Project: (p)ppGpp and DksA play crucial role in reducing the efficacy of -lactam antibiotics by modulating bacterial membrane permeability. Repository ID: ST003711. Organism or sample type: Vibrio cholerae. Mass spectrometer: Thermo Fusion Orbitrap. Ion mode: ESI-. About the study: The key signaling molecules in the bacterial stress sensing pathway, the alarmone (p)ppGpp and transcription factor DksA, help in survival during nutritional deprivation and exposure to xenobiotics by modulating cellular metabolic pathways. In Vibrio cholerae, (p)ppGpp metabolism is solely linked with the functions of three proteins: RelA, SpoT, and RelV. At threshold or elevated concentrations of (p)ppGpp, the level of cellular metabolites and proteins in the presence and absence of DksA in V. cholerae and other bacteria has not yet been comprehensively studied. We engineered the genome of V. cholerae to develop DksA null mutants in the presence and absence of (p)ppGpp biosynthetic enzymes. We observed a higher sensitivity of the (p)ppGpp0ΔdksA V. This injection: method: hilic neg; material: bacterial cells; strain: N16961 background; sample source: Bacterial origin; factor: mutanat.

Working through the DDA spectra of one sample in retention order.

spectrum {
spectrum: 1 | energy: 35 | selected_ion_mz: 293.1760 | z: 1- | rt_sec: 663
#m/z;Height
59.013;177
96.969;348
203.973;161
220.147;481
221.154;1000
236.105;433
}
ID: Fragments: 221.154 C14H21O2-, 59.013 C2H3O2-. Ion formula C17H25O4-; adduct and structure open. Estimated probability 1.00.

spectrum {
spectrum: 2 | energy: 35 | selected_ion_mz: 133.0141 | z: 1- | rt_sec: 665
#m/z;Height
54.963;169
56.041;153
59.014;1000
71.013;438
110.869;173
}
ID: Assigned ions: 71.013 C3H3O2-, 59.014 C2H3O2-. Ion formula C4H5O5-; adduct and structure open. Estimated probability 1.00.

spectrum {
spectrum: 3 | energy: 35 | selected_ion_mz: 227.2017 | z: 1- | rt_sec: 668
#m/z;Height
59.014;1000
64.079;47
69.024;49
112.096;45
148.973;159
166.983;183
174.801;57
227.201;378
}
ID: Ion formula C14H27O2-; adduct and structure open. Class: Fatty Acyls. Estimated probability 1.00.

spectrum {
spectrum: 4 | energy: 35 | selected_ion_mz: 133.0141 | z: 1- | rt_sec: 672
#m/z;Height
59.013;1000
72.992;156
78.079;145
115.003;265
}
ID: Main product ions: 115.003 C4H3O4-, 59.013 C2H3O2-. Ion formula C4H5O5-; adduct and structure open. Estimated probability 1.00.

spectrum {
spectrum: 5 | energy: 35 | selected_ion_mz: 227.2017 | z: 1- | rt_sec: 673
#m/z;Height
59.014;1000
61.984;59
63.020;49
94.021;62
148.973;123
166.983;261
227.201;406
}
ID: Ion formula C14H27O2-; adduct and structure open. Class: Fatty Acyls. Estimated probability 1.00.

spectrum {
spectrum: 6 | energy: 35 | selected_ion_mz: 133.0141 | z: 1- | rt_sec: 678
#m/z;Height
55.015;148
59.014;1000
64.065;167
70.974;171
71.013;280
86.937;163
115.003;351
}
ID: Ion formula C4H5O5-; adduct and structure open. Estimated probability 1.00.

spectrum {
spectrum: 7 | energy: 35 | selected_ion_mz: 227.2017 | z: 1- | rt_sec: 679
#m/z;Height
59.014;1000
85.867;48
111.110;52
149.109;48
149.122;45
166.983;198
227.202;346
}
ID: Ion formula C14H27O2-; adduct and structure open. Estimated probability 0.99.

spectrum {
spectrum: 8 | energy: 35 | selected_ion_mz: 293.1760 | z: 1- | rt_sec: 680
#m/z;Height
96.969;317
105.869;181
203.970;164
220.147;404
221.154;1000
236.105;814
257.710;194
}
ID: Ion formula C17H25O4-; adduct and structure open. Estimated probability 1.00.

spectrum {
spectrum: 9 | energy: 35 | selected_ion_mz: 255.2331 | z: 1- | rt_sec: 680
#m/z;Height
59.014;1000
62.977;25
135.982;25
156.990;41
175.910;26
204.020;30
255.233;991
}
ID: Ion formula C16H31O2-; adduct and structure open. Estimated probability 1.00.
Candidates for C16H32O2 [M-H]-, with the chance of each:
  0.14 Tetradecyl acetate, CCCCCCCCCCCCCCOC(C)=O
  0.05 tetradecan-2-yl acetate, CCCCCCCCCCCCC(C)OC(C)=O
  0.04 tetradecan-6-yl acetate, CCCCCCCCC(CCCCC)OC(C)=O
  0.03 tetradecan-7-yl acetate, CCCCCCCC(CCCCCC)OC(C)=O
  0.74 not listed

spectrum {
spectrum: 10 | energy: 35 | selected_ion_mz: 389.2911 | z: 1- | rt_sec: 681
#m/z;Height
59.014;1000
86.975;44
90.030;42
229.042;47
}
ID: Ion formula C21H41O6-; adduct and structure open. Estimated probability 0.96.

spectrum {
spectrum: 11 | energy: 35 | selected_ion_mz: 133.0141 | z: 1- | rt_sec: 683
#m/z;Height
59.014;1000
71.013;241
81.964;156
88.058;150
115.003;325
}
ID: Ion formula C4H5O5-; adduct and structure open. Estimated probability 0.99.

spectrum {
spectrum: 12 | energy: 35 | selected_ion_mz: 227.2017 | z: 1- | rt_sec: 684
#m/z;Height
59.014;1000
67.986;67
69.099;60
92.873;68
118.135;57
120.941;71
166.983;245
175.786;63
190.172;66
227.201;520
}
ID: Ion formula C14H27O2-; adduct and structure open. Estimated probability 0.99.

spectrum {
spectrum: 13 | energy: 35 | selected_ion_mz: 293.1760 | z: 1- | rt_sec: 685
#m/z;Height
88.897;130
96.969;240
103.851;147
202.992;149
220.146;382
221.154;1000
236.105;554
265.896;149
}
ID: Ion formula C17H25O4-; adduct and structure open. Estimated probability 1.00.

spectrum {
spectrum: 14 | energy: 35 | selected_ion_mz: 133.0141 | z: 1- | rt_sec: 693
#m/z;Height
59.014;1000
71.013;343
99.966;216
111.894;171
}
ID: Ion formula C4H5O5-; adduct and structure open. Estimated probability 1.00.

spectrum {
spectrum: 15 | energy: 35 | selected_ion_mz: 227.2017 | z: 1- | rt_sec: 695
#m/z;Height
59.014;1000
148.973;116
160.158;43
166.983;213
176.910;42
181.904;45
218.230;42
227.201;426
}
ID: Ion formula C14H27O2-; adduct and structure open. Estimated probability 1.00.

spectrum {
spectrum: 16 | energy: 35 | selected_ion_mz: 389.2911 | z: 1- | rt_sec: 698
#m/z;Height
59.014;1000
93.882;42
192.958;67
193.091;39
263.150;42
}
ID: Ion formula C21H41O6-; adduct and structure open. Estimated probability 0.98.

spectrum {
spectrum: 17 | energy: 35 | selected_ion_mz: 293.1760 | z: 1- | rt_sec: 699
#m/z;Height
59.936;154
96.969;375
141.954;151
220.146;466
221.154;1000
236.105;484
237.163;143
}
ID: Ion formula C17H25O4-; adduct and structure open. Estimated probability 1.00.

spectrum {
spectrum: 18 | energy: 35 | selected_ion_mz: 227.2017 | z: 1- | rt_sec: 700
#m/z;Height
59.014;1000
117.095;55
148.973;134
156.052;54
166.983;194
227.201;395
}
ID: Ion formula C14H27O2-; adduct and structure open. Class: Fatty Acyls. Estimated probability 1.00.

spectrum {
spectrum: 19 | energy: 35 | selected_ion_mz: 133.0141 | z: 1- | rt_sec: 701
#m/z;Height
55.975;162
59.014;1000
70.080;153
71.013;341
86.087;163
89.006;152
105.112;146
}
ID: Ion formula C4H5O5-; adduct and structure open. Estimated probability 0.96.

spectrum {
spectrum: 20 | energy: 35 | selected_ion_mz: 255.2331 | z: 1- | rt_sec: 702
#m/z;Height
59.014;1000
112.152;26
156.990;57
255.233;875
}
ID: Ion formula C16H31O2-; adduct and structure open. Estimated probability 0.98.
Candidates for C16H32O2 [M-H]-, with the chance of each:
  0.09 tetradecan-2-yl acetate, CCCCCCCCCCCCC(C)OC(C)=O
  0.06 Tetradecyl acetate, CCCCCCCCCCCCCCOC(C)=O
  0.06 tetradecan-6-yl acetate, CCCCCCCCC(CCCCC)OC(C)=O
  0.06 tetradecan-7-yl acetate, CCCCCCCC(CCCCCC)OC(C)=O
  0.73 not listed
